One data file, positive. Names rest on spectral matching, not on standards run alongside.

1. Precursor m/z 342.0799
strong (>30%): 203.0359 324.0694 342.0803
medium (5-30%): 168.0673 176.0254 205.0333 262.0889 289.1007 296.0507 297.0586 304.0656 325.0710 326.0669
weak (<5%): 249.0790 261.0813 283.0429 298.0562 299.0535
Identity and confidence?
[M+H]+, C18H13ClFN3O, OCc1ncc2n1-c1ccc(Cl)cc1C(c1ccccc1F)=NC2, alpha-Hydroxymidazolam [level 2]. RT = 222 s.
Annotated peaks: 168.0673 C11H8N2+• | 261.0813 C17H10FN2+ loss of CH4ClNO | 262.0889 C17H11FN2+• | 283.0429 C16H9ClFN2+ loss of C2H5NO | 289.1007 C18H12FN3+• | 297.0586 C17H11ClFN2+ loss of CH3NO | 324.0694 C18H12ClFN3+ loss of H2O | 342.0803 C18H14ClFN3O+ precursor

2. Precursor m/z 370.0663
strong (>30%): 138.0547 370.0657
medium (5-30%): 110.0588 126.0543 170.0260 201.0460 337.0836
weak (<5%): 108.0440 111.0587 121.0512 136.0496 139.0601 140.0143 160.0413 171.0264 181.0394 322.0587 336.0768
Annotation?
Likely formula C15H13F2N3O4S ([M+H]+, ion C15H14F2N3O4S+). Likely class: Benzimidazoles. Confidence 0.96. RT = 176 s.
Annotated peaks: 110.0588 C6H8NO+ | 126.0543 C6H8NO2+ | 136.0496 C6H6N3O+ | 337.0836 C15H13F2N3O4+• | 370.0657 C15H14F2N3O4S+ precursor
Ranked candidates for C15H13F2N3O4S [M+H]+: COc1c(CS(=O)c2nc3ccc(OC(F)F)cc3[nH]2)[nH]ccc1=O 30% | COc1c(CSc2nc3cc(O)c(OC(F)F)cc3[nH]2)[nH]ccc1=O (in silico) 3% | other 67%

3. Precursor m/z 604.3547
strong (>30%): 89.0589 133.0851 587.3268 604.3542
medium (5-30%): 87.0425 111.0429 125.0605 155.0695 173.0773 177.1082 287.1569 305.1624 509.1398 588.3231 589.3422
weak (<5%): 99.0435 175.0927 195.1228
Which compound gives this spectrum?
Ion formula C26H54NO14+; adduct and structure open. Confidence 0.98. RT = 181 s.
Annotated peaks: 89.0589 C4H9O2+ | 99.0435 C5H7O2+ | 111.0429 C6H7O2+ | 133.0851 C6H13O3+ | 155.0695 C8H11O3+ | 195.1228 C8H19O5+ | 587.3268 C26H51O14+ loss of NH3 | 588.3231 C25H50NO14+ loss of CH4 | 604.3542 C26H54NO14+ precursor

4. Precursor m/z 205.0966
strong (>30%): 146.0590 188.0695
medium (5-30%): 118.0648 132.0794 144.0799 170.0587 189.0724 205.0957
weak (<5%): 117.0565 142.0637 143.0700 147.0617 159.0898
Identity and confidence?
Neutral formula C11H12N2O2 ([M+H]+); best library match Tryptophan, SMILES NC(Cc1c[nH]c2ccccc12)C(=O)O. The spectrum does not separate it from O=C(O)CNCc1c[nH]c2ccccc12. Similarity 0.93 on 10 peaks. RT = 117 s.
Annotated peaks: 118.0648 C8H8N+ loss of C3H5NO2 | 132.0794 C9H10N+ loss of C2H3NO2 | 142.0637 C10H8N+ loss of CH5NO2 | 144.0799 C10H10N+ loss of CH3NO2 | 146.0590 C9H8NO+ loss of C2H5NO | 170.0587 C11H8NO+ loss of H2O + NH3 | 188.0695 C11H10NO2+ loss of NH3 | 205.0957 C11H13N2O2+ precursor

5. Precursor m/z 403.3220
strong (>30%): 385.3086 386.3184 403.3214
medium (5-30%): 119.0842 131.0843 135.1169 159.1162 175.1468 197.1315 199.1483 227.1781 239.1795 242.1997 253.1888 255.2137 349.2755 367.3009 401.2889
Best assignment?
Ion formula C26H43O3+; adduct and structure open. Confidence 0.95. RT = 280 s.
Annotated peaks: 119.0842 C9H11+ | 131.0843 C10H11+ | 135.1169 C10H15+ | 159.1162 C12H15+ | 175.1468 C13H19+ | 197.1315 C15H17+ | 199.1483 C15H19+ | 227.1781 C17H23+ loss of C9H20O3 | 385.3086 C26H41O2+ loss of H2O | 403.3214 C26H43O3+ precursor

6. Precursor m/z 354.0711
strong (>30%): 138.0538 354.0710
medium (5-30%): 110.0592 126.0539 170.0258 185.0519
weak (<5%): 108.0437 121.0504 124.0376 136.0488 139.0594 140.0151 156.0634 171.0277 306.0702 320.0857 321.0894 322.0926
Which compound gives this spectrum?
Level 2: 4'-O-Demethyl pantoprazole sulfide | C15H13F2N3O3S | [M+H]+ | COc1c(CSc2nc3ccc(OC(F)F)cc3[nH]2)[nH]ccc1=O. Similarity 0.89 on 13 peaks. RT = 215 s.
Annotated peaks: 108.0437 C6H6NO+ | 110.0592 C6H8NO+ | 126.0539 C6H8NO2+ (*c1[nH]ccc(=O)c1OC) | 138.0538 C7H8NO2+ (*Cc1[nH]ccc(=O)c1OC) | 170.0258 C7H8NO2S+ (*SCc1[nH]ccc(=O)c1OC) | 185.0519 C8H7F2N2O+ (*c1nc2ccc(OC(F)F)cc2[nH]1) | 354.0710 C15H14F2N3O3S+ precursor

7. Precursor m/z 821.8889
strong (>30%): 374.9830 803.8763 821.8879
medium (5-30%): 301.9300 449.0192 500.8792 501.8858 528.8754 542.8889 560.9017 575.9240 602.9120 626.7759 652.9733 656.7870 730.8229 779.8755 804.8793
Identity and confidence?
C19H26I3N3O9, [M+H]+: Iohexol or an isomer (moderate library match). CC(=O)N(CC(O)CO)c1c(I)c(C(=O)NCC(O)CO)c(I)c(C(=O)NCC(O)CO)c1I. RT = 67 s

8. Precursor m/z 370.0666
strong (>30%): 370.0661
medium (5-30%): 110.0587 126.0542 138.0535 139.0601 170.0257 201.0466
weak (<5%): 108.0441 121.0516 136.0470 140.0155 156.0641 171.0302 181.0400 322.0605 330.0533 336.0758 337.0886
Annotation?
Likely formula C15H13F2N3O4S ([M+H]+, ion C15H14F2N3O4S+). Confidence 0.97. RT = 177 s.
Annotated peaks: 110.0587 C6H8NO+ | 126.0542 C6H8NO2+ | 138.0535 C7H8NO2+ | 322.0605 C14H10F2N3O4+ loss of CH4S | 336.0758 C15H12F2N3O4+ loss of H2S | 370.0661 C15H14F2N3O4S+ precursor
Ranked candidates for C15H13F2N3O4S [M+H]+: COc1c(CS(=O)c2nc3ccc(OC(F)F)cc3[nH]2)[nH]ccc1=O 30% | COc1c(CSc2nc3cc(O)c(OC(F)F)cc3[nH]2)[nH]ccc1=O (in silico) 3% | other 67%

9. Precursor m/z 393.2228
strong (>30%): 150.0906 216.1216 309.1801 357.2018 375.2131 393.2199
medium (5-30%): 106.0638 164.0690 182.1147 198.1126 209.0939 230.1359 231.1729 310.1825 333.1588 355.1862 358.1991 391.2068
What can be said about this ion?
Likely formula C17H32N2O8 ([M+H]+, ion C17H33N2O8+). Likely class: Carboxylic acids and derivatives. Confidence 0.94. RT = 140 s.
Annotated peaks: 106.0638 C7H8N+ | 150.0906 C9H12NO+ | 164.0690 C9H10NO2+ | 198.1126 C10H16NO3+ loss of C7H17NO5 | 209.0939 C15H13O+ loss of C2H20N2O7 | 216.1216 C10H18NO4+ loss of C7H15NO4 | 231.1729 C16H23O+ loss of CH10N2O7 | 309.1801 C16H25N2O4+ loss of CH8O4 | 357.2018 C17H29N2O6+ loss of 2 H2O | 393.2199 C17H33N2O8+ precursor

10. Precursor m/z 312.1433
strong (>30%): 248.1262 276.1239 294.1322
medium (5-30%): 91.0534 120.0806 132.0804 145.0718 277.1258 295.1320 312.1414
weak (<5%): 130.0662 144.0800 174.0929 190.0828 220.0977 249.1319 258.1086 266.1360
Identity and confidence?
Likely formula C15H21NO6 ([M+H]+, ion C15H22NO6+). Confidence 0.97. RT = 121 s.
Annotated peaks: 91.0534 C7H7+ | 120.0806 C8H10N+ loss of C7H12O6 | 132.0804 C9H10N+ loss of C6H12O6 | 248.1262 C14H18NO3+ loss of CH2O2 + H2O | 266.1360 C14H20NO4+ loss of CH2O2 | 294.1322 C15H20NO5+ loss of H2O | 312.1414 C15H22NO6+ precursor
Ranked candidates for C15H21NO6 [M+H]+: CC1OC(O)(CNC(Cc2ccccc2)C(=O)O)C(O)C1O (in silico) 13% | other 87%

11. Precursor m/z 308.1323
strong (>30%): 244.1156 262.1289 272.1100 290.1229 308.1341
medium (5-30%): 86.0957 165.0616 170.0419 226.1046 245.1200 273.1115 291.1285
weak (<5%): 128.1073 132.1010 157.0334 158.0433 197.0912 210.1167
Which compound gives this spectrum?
Ion formula C12H22NO8+; adduct and structure open. Likely class: Carboxylic acids and derivatives. Confidence 1.00. RT = 43 s.
Annotated peaks: 86.0957 C5H12N+ | 128.1073 C7H14NO+ loss of C5H8O7 | 158.0433 C6H8NO4+ loss of C6H14O4 | 244.1156 C11H18NO5+ loss of CH2O2 + H2O | 272.1100 C12H18NO6+ loss of 2 H2O | 290.1229 C12H20NO7+ loss of H2O | 308.1341 C12H22NO8+ precursor

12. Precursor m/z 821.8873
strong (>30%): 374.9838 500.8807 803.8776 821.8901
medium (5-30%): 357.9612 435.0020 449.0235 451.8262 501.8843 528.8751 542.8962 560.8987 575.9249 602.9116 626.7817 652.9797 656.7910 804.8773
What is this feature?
Ion formula C31H18Cl6NO13+; adduct and structure open. Confidence 1.00. RT = 36 s.
Annotated peaks: 357.9612 C14H8Cl2O7+• | 449.0235 C20H14ClO10+ | 803.8776 C31H16Cl6NO12+ loss of H2O | 821.8901 C31H18Cl6NO13+ precursor

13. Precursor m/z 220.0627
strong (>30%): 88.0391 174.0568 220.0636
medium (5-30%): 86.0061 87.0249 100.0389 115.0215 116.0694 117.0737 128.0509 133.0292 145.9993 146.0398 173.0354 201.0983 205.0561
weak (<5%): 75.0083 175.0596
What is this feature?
Likely formula C8H13NO4S ([M+H]+, ion C8H14NO4S+). Likely class: Carboxylic acids and derivatives. Confidence 0.93. RT = 50 s.
Annotated peaks: 75.0083 C2H3O3+ loss of C6H11NOS | 86.0061 C3H4NS+ loss of C5H10O4 | 87.0249 C4H7S+ loss of C4H7NO4 | 88.0391 C3H6NO2+ loss of C5H8O2S | 100.0389 C4H6NO2+ loss of C4H8O2S | 115.0215 C5H7OS+ loss of C3H7NO3 | 116.0694 C5H10NO2+ loss of C3H4O2S | 174.0568 C7H12NO2S+ loss of CH2O2 | 220.0636 C8H14NO4S+ precursor
Ranked candidates for C8H13NO4S [M+H]+: 2,5,5-trimethyl-1,3-thiazolidine-2,4-dicarboxylic acid, CC1(C(=O)O)NC(C(=O)O)C(C)(C)S1 45% | CC1(C)SC(CC(=O)O)NC1C(=O)O 6% | other 49%

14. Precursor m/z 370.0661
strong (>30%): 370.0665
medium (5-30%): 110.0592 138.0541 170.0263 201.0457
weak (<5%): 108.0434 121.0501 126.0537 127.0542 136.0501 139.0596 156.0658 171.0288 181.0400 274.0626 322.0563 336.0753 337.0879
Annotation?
Likely formula C15H13F2N3O4S ([M+H]+, ion C15H14F2N3O4S+). Likely class: Benzimidazoles. Confidence 0.97. RT = 177 s.
Annotated peaks: 108.0434 C6H6NO+ | 110.0592 C6H8NO+ | 126.0537 C6H8NO2+ | 138.0541 C7H8NO2+ | 336.0753 C15H12F2N3O4+ loss of H2S | 370.0665 C15H14F2N3O4S+ precursor
Ranked candidates for C15H13F2N3O4S [M+H]+: COc1c(CS(=O)c2nc3ccc(OC(F)F)cc3[nH]2)[nH]ccc1=O 30% | COc1c(CSc2nc3cc(O)c(OC(F)F)cc3[nH]2)[nH]ccc1=O (in silico) 3% | other 67%

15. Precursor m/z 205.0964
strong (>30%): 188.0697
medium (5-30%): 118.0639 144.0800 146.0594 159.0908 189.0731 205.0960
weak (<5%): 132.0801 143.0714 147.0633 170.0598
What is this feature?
Putatively Tryptophan (C11H12N2O2, [M+H]+): NC(Cc1c[nH]c2ccccc12)C(=O)O The spectrum does not separate it from O=C(O)CNCc1c[nH]c2ccccc12. Class: Organoheterocyclic compounds / Indoles and derivatives. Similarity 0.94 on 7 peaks. RT = 119 s.
Annotated peaks: 118.0639 C8H8N+ loss of C3H5NO2 | 132.0801 C9H10N+ loss of C2H3NO2 | 144.0800 C10H10N+ loss of CH3NO2 | 146.0594 C9H8NO+ loss of C2H5NO | 159.0908 C10H11N2+ loss of CH2O2 | 170.0598 C11H8NO+ loss of H2O + NH3 | 188.0697 C11H10NO2+ loss of NH3 | 205.0960 C11H13N2O2+ precursor

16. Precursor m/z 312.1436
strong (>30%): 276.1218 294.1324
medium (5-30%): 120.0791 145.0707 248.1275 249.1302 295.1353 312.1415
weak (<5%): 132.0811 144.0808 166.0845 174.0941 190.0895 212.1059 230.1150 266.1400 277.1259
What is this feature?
Likely formula C15H21NO6 ([M+H]+, ion C15H22NO6+). Confidence 0.98. RT = 122 s.
Annotated peaks: 248.1275 C14H18NO3+ loss of CH2O2 + H2O | 276.1218 C15H18NO4+ loss of 2 H2O | 294.1324 C15H20NO5+ loss of H2O | 312.1415 C15H22NO6+ precursor
Ranked candidates for C15H21NO6 [M+H]+: CC1OC(O)(CNC(Cc2ccccc2)C(=O)O)C(O)C1O (in silico) 14% | CC1OC(O)C(NC(Cc2ccccc2)C(=O)O)C(O)C1O (in silico) 3% | other 83%

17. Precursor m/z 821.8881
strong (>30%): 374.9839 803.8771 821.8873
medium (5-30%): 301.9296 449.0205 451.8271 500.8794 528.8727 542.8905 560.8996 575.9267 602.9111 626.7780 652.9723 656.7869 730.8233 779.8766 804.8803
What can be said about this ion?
[M+H]+ of C19H26I3N3O9. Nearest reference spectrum Iohexol, CC(=O)N(CC(O)CO)c1c(I)c(C(=O)NCC(O)CO)c(I)c(C(=O)NCC(O)CO)c1I; the fit is partial, so an isomer is as likely. Belongs to Benzene and substituted derivatives. RT = 66 s

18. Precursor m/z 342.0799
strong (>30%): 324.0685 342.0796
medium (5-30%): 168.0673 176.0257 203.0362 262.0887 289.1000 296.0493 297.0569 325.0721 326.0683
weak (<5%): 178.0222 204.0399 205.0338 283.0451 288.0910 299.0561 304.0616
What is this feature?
C18H13ClFN3O, seen as [M+H]+. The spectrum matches alpha-Hydroxymidazolam, OCc1ncc2n1-c1ccc(Cl)cc1C(c1ccccc1F)=NC2 (MSI level 2). RT = 221 s.
Annotated peaks: 168.0673 C11H8N2+• | 262.0887 C17H11FN2+• | 288.0910 C18H11FN3+ loss of H3ClO | 289.1000 C18H12FN3+• | 296.0493 C17H10ClFN2+• | 297.0569 C17H11ClFN2+ loss of CH3NO | 324.0685 C18H12ClFN3+ loss of H2O | 342.0796 C18H14ClFN3O+ precursor

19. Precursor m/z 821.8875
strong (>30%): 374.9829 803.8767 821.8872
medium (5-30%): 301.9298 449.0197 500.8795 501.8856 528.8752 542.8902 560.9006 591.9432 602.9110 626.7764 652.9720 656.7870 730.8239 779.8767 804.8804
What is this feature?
C19H26I3N3O9, [M+H]+: Iohexol or an isomer (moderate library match). CC(=O)N(CC(O)CO)c1c(I)c(C(=O)NCC(O)CO)c(I)c(C(=O)NCC(O)CO)c1I. (Benzene and substituted derivatives). RT = 99 s

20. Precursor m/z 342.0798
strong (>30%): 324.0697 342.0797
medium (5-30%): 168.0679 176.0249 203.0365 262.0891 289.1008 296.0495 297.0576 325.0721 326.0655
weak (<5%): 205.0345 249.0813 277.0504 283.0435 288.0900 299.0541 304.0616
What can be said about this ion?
alpha-Hydroxymidazolam, C18H13ClFN3O, [M+H]+, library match (level 2). SMILES OCc1ncc2n1-c1ccc(Cl)cc1C(c1ccccc1F)=NC2. RT = 225 s.
Annotated peaks: 249.0813 C16H10FN2+ loss of C2H4ClNO | 277.0504 C17H10ClN2+ loss of CH4FNO | 283.0435 C16H9ClFN2+ loss of C2H5NO | 288.0900 C18H11FN3+ loss of H3ClO | 289.1008 C18H12FN3+• | 296.0495 C17H10ClFN2+• | 297.0576 C17H11ClFN2+ loss of CH3NO | 324.0697 C18H12ClFN3+ loss of H2O | 342.0797 C18H14ClFN3O+ precursor

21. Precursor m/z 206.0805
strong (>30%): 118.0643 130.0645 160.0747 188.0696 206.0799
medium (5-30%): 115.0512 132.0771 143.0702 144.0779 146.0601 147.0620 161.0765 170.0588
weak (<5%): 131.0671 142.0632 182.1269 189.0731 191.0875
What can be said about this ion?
Indolelactic acid, C11H11NO3, [M+H]+, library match (level 2). SMILES O=C(O)C(O)Cc1c[nH]c2ccccc12. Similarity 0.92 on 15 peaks. RT = 179 s.
Annotated peaks: 118.0643 C8H8N+ (*c1c[nH]c2ccccc12) | 130.0645 C9H8N+ indolylmethyl (quinolinium) | 146.0601 C9H8NO+ loss of C2H4O2 | 160.0747 C10H10NO+ loss of CH2O2 | 170.0588 C11H8NO+ loss of 2 H2O | 188.0696 C11H10NO2+ loss of H2O | 206.0799 C11H12NO3+ precursor

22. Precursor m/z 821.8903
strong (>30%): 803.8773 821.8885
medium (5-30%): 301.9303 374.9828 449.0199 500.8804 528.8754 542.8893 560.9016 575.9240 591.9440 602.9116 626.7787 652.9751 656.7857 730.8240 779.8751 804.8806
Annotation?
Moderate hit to Iohexol, CC(=O)N(CC(O)CO)c1c(I)c(C(=O)NCC(O)CO)c(I)c(C(=O)NCC(O)CO)c1I; C19H26I3N3O9 as [M+H]+. The formula is firmer than the structure. Class: Benzene and substituted derivatives. RT = 68 s

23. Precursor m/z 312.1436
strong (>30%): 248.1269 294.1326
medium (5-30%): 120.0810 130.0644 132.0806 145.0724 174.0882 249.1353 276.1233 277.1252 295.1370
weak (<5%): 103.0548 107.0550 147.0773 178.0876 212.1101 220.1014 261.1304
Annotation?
Likely formula C15H21NO6 ([M+H]+, ion C15H22NO6+). Confidence 0.96. RT = 120 s.
Annotated peaks: 120.0810 C8H10N+ loss of C7H12O6 | 130.0644 C9H8N+ loss of C6H14O6 | 132.0806 C9H10N+ loss of C6H12O6 | 248.1269 C14H18NO3+ loss of CH2O2 + H2O | 276.1233 C15H18NO4+ loss of 2 H2O | 294.1326 C15H20NO5+ loss of H2O
Ranked candidates for C15H21NO6 [M+H]+: CC1OC(O)(CNC(Cc2ccccc2)C(=O)O)C(O)C1O (in silico) 13% | other 87%

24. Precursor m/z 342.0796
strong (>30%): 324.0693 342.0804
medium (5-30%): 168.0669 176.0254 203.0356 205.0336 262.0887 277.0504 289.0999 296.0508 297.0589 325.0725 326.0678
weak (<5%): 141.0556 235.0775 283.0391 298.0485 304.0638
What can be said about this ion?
[M+H]+, C18H13ClFN3O, C1N=C(c2ccccc2F)c2cc(Cl)ccc2-n2c1cnc2CO, alpha-Hydroxymidazolam [level 2]. RT = 220 s.
Annotated peaks: 168.0669 C11H8N2+• | 203.0356 C11H8ClN2+ loss of C7H6FNO | 277.0504 C17H10ClN2+ loss of CH4FNO | 289.0999 C18H12FN3+• | 296.0508 C17H10ClFN2+• | 297.0589 C17H11ClFN2+ loss of CH3NO | 324.0693 C18H12ClFN3+ loss of H2O | 342.0804 C18H14ClFN3O+ precursor

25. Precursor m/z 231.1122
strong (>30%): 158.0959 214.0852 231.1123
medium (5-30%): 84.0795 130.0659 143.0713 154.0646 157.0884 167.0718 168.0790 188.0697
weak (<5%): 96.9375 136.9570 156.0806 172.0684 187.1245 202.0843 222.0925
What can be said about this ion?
Tentative: Tetrahydroharman-3-carboxylic acid (C13H14N2O2, [M+H]+), CC1NC(C(=O)O)Cc2c1[nH]c1ccccc21, or a close isomer. Compound class: Alkaloids and derivatives > Harmala alkaloids. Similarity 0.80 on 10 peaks. RT = 148 s.
Annotated peaks: 143.0713 C10H9N+• | 154.0646 C11H8N+ loss of C2H7NO2 | 158.0959 C11H12N+ loss of C2H3NO2 | 168.0790 C12H10N+ loss of CH5NO2 | 188.0697 C11H10NO2+ loss of C2H5N | 214.0852 C13H12NO2+ loss of NH3 | 231.1123 C13H15N2O2+ precursor

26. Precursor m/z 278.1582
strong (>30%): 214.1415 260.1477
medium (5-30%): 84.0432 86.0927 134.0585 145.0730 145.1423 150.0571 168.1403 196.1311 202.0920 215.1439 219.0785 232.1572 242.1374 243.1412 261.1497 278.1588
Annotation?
Likely formula C12H23NO6 ([M+H]+, ion C12H24NO6+). Confidence 0.93. RT = 58 s.
Annotated peaks: 84.0432 C4H6NO+ loss of C8H18O5 | 134.0585 C8H8NO+ loss of C4H16O5 | 196.1311 C11H18NO2+ loss of CH6O4 | 214.1415 C11H20NO3+ loss of CH2O2 + H2O | 242.1374 C12H20NO4+ loss of 2 H2O | 260.1477 C12H22NO5+ loss of H2O | 278.1588 C12H24NO6+ precursor

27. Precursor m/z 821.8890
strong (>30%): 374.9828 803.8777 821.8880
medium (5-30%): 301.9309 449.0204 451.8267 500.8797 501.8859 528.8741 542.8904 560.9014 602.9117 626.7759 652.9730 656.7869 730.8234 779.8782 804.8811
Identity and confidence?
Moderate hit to Iohexol, CC(=O)N(CC(O)CO)c1c(I)c(C(=O)NCC(O)CO)c(I)c(C(=O)NCC(O)CO)c1I; C19H26I3N3O9 as [M+H]+. The formula is firmer than the structure. Compound class: Benzenoids > Benzene and substituted derivatives. RT = 98 s

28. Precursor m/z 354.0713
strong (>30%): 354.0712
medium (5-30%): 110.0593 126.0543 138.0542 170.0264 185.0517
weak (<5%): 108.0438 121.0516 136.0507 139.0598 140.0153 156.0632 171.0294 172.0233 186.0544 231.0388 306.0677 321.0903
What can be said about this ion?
[M+H]+ of 4'-O-Demethyl pantoprazole sulfide (C15H13F2N3O3S); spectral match. COc1c(CSc2nc3ccc(OC(F)F)cc3[nH]2)[nH]ccc1=O. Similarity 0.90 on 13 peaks. RT = 216 s.
Annotated peaks: 108.0438 C6H6NO+ | 110.0593 C6H8NO+ | 126.0543 C6H8NO2+ (*c1[nH]ccc(=O)c1OC) | 138.0542 C7H8NO2+ (*Cc1[nH]ccc(=O)c1OC) | 185.0517 C8H7F2N2O+ (*c1nc2ccc(OC(F)F)cc2[nH]1) | 306.0677 C14H10F2N3O3+ loss of CH4S | 321.0903 C15H13F2N3O3+• | 354.0712 C15H14F2N3O3S+ precursor

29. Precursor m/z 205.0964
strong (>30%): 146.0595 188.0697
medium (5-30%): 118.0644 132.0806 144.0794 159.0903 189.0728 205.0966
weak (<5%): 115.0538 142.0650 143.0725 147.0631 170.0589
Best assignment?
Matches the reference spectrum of Tryptophan. Formula C11H12N2O2, ion [M+H]+, structure NC(Cc1c[nH]c2ccccc12)C(=O)O. The isomer O=C(O)CNCc1c[nH]c2ccccc12 fits about as well. Class: Indoles and derivatives. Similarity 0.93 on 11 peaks. RT = 118 s.
Annotated peaks: 115.0538 C9H7+ loss of C2H6N2O2 | 118.0644 C8H8N+ loss of C3H5NO2 | 132.0806 C9H10N+ loss of C2H3NO2 | 142.0650 C10H8N+ loss of CH5NO2 | 144.0794 C10H10N+ loss of CH3NO2 | 146.0595 C9H8NO+ loss of C2H5NO | 159.0903 C10H11N2+ loss of CH2O2 | 170.0589 C11H8NO+ loss of H2O + NH3 | 188.0697 C11H10NO2+ loss of NH3 | 205.0966 C11H13N2O2+ precursor

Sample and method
Organism or sample type: Homo sapiens
Mass spectrometer: maXis impact HD
Sample: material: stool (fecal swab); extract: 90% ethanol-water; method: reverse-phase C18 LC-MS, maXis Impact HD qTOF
Dataset: American Gut Phase 1 - Metabolomics
